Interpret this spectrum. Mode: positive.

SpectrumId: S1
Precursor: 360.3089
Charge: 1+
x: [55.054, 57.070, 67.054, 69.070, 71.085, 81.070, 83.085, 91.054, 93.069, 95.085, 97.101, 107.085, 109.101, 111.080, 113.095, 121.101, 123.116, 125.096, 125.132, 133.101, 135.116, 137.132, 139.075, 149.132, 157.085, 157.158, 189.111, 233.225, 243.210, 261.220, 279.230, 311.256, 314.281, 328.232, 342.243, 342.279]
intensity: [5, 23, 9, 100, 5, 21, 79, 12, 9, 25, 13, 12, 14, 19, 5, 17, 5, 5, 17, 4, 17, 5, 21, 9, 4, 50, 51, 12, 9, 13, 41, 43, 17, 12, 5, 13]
annotation: ["C4H7+", "C4H9+", "C5H7+", "C5H9+", "C5H11+", "C6H9+", "C6H11+", "C7H7+", "C7H9+", "C7H11+", "C7H13+", "C8H11+", "C8H13+", "C7H11O+", "C7H13O+", "C9H13+", "C9H15+", "C8H13O+", "C9H17+", "C10H13+", "C10H15+", "C10H17+", "C8H11O2+", "C11H17+", "C8H13O3+", "C10H21O+", "C9H17O4+ (loss of C11H25N)", "C17H29+ (loss of C3H13NO4)", "C18H27+ (loss of C2H15NO4)", "C18H29O+ (loss of C2H13NO3)", "C18H31O2+ (loss of C2H11NO2)", "C19H35O3+ (loss of CH7NO)", null, null, null, null]
Call: C20H42NO4+; most likely C20H38O4 as [M+NH4]+. No structure assigned. Retention 656 s.

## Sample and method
Listed for the study as a whole: environmental samples, Synechococcus
Instrument: Q Exactive Plus
Preparation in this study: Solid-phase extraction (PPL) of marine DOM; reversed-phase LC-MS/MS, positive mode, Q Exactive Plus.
Method: positive mode MS2, Q Exactive Plus
Material: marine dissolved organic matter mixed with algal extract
Data set: DOM Inter-Laboratory-LCMS-2021-Lab030
Keywords: DOM, Interlab study
